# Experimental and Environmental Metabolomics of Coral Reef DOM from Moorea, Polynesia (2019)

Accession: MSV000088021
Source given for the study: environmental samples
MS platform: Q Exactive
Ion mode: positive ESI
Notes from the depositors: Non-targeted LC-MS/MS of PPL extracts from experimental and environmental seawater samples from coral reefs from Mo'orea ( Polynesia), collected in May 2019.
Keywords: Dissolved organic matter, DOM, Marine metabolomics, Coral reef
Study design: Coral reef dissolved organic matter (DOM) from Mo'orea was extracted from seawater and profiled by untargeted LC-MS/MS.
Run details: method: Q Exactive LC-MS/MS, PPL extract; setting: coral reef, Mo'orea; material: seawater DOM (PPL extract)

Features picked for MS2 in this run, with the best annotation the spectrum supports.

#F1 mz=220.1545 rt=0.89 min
top (>70%):
202.144 [C10H20NO3+] / 140.107 [C8H14NO+]
high (30-70%):
220.155 [C10H22NO4+ (precursor)] / 158.118 [C8H16NO2+]
mid (10-30%):
126.128
low (<10%):
100.076 / 130.123
ID: Level 3: related to the [M+H]+ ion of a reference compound, CC(NCCCCCC(=O)O)C(O)O, with +CH2 (+14.0157 Da). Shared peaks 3, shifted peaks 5. That gives C10H21NO4 ([M+H]+). Treat the relationship as a lead only.

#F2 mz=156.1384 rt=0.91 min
top (>70%):
156.139 [C9H18NO+ (precursor)]
mid (10-30%):
114.091 [C6H12NO+] / 114.055 / 98.097 [C6H12N+]
low (<10%):
110.060 / 96.081 [C6H10N+] / 128.071 / 138.055 / 111.044 / 83.049 [C5H7O+] / 96.044 / 138.128 [C9H16N+] / 81.070 [C6H9+] / 97.065 [C6H9O+] / 111.081 [C7H11O+] / 82.065 [C5H8N+] / 86.060 [C4H8NO+] / 110.096 [C7H12N+]
ID: Ion formula C9H18NO+; adduct and structure open.

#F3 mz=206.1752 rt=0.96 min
top (>70%):
206.175 [C10H24NO3+ (precursor)]
high (30-70%):
174.149 [C9H20NO2+] / 188.165 [C10H22NO2+]
mid (10-30%):
156.138 [C9H18NO+] / 98.097 [C6H12N+] / 116.107 [C6H14NO+]
low (<10%):
144.102 [C7H14NO2+] / 188.083 / 188.128 / 148.052 / 130.123 [C7H16NO+] / 90.091 [C4H12NO+] / 101.060 [C5H9O2+] / 114.091 / 81.070 [C6H9+] / 112.076 [C6H10NO+] / 144.138 [C8H18NO+] / 171.065
ID: Ion formula C10H24NO3+; adduct and structure open.

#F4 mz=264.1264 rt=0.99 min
top (>70%):
264.126 [C11H22NO4S+ (precursor)]
mid (10-30%):
113.084 / 174.149 [C9H20NO2+] / 160.133 [C8H18NO2+]
low (<10%):
154.123 [C9H16NO+] / 246.171 / 246.113 / 140.107 [C8H14NO+] / 156.138 [C9H18NO+] / 98.097 [C6H12N+] / 81.070 [C6H9+] / 158.118 [C8H16NO2+] / 202.144 [C10H20NO3+] / 114.092 [C6H12NO+] / 112.076 [C6H10NO+] / 116.107 [C6H14NO+] / 126.128 [C8H16N+] / 84.045 [C4H6NO+]
ID: Level 4: C11H21NO4S | [M+H]+.

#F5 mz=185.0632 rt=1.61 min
top (>70%):
185.063 [C9H13O2S+ (precursor)]
high (30-70%):
170.040 [C8H10O2S+•]
mid (10-30%):
85.065 [C5H9O+] / 167.107 / 107.086 [C8H11+] / 109.065 [C7H9O+] / 125.060 [C7H9O2+] / 125.096 [C8H13O+] / 149.096
low (<10%):
121.101 [C9H13+] / 95.086 [C7H11+] / 123.081 [C8H11O+] / 97.065 [C6H9O+] / 81.070 [C6H9+] / 139.075 [C8H11O2+] / 93.070 [C7H9+] / 79.054 [C6H7+] / 111.081 [C7H11O+]
ID: Ion formula C9H13O2S+; adduct and structure open.

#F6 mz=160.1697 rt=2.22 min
top (>70%):
160.170 [C9H22NO+ (precursor)]
high (30-70%):
98.097 [C6H12N+]
mid (10-30%):
142.086
low (<10%):
104.107 [C5H14NO+] / 114.092 / 86.097 [C5H12N+] / 100.112 [C6H14N+] / 118.123 [C6H16NO+] / 142.159 [C9H20N+] / 113.964 / 116.107 [C6H14NO+] / 131.975
ID: Likely formula C9H21NO ([M+H]+, ion C9H22NO+). Class: Organonitrogen compounds.

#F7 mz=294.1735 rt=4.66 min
top (>70%):
75.027 [C3H7S+] / 294.175 [C13H28NO4S+ (precursor)]
high (30-70%):
119.016 [C4H7O2S+] / 174.149 [C9H20NO2+]
mid (10-30%):
252.127 [C10H22NO4S+] / 98.096 [C6H12N+] / 117.073 [C6H13S+] / 156.138 [C9H18NO+] / 134.118 [C6H16NO2+] / 161.063 [C7H13O2S+] / 116.107 [C6H14NO+]
low (<10%):
212.201 [C13H26NO+] / 114.091 [C6H12NO+]
ID: Ion formula probably C13H28NO4S+.

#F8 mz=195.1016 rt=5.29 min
top (>70%):
95.049 [C6H7O+]
high (30-70%):
153.091 [C9H13O2+] / 111.081 [C7H11O+]
mid (10-30%):
135.081 [C9H11O+] / 137.060 [C8H9O2+] / 93.070 [C7H9+] / 195.102 [C11H15O3+ (precursor)] / 109.065 [C7H9O+]
low (<10%):
177.091 [C11H13O2+] / 149.096 [C10H13O+] / 107.086 [C8H11+]
ID: Level 3: related to the [M+H]+ ion of a known compound, C=CCc1cc(OC)c(O)cc1C, with +O (+15.9949 Da). 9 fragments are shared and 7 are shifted. Ion C11H15O3+, neutral C11H14O3. Probably an extra oxygen (hydroxylated or oxidized form); the site is not known. The scaffold is a hypothesis.

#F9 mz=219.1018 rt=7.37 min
top (>70%):
177.091 [C11H13O2+]
high (30-70%):
191.107 [C12H15O2+]
mid (10-30%):
149.096 [C10H13O+] / 159.081 [C11H11O+] / 219.102 [C13H15O3+ (precursor)] / 111.044 [C6H7O2+] / 176.083 [C11H12O2+•] / 131.086 [C10H11+] / 173.096 [C12H13O+] / 109.065 [C7H9O+]
low (<10%):
121.065 [C8H9O+] / 159.117 / 201.091 [C13H13O2+] / 145.101 [C11H13+] / 135.081 [C9H11O+] / 133.065 [C9H9O+] / 81.070 [C6H9+] / 161.096 [C11H13O+]
ID: Ion formula C13H15O3+; adduct and structure open.

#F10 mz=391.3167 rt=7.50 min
top (>70%):
174.149 [C9H20NO2+]
high (30-70%):
391.317 [C20H43N2O5+ (precursor)] / 156.138 [C9H18NO+]
mid (10-30%):
149.024 / 200.165 [C11H22NO2+] / 98.097 [C6H12N+]
low (<10%):
114.091 [C6H12NO+] / 116.107 [C6H14NO+]
ID: Likely formula C20H42N2O5 ([M+H]+, ion C20H43N2O5+).

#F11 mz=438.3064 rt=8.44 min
top (>70%):
133.086 [C6H13O3+]
high (30-70%):
89.060 [C4H9O2+]
mid (10-30%):
139.112 [C9H15O+] / 231.159 [C12H23O4+] / 99.081 [C6H11O+] / 217.144 [C11H21O4+] / 85.065 [C5H9O+] / 87.044 [C4H7O2+] / 201.149 [C11H21O3+] / 157.123 [C9H17O2+] / 107.086 [C8H11+] / 319.211 [C16H31O6+] / 241.180 / 123.081 [C8H11O+]
low (<10%):
121.101 [C9H13+] / 99.044 [C5H7O2+] / 81.070 [C6H9+] / 109.101 [C8H13+]
ID: Likely formula C21H40O8 ([M+NH4]+, ion C21H44NO8+).

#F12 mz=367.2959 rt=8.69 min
top (>70%):
196.170 [C12H22NO+] / 315.232
high (30-70%):
332.259 [C21H34NO2+] / 314.249 [C21H32NO+] / 213.196 [C12H25N2O+] / 95.086 [C7H11+]
mid (10-30%):
107.086 [C8H11+] / 93.070 [C7H9+] / 133.102 [C10H13+] / 81.070 [C6H9+] / 145.101 [C11H13+] / 191.143 [C13H19O+] / 333.243 / 121.101 [C9H13+] / 350.270 [C21H36NO3+] / 119.086 [C9H11+] / 210.186 [C13H24NO+] / 131.086 [C10H11+]
ID: Ion C21H39N2O3+; neutral C21H38N2O3, RDBE 4; structure open.
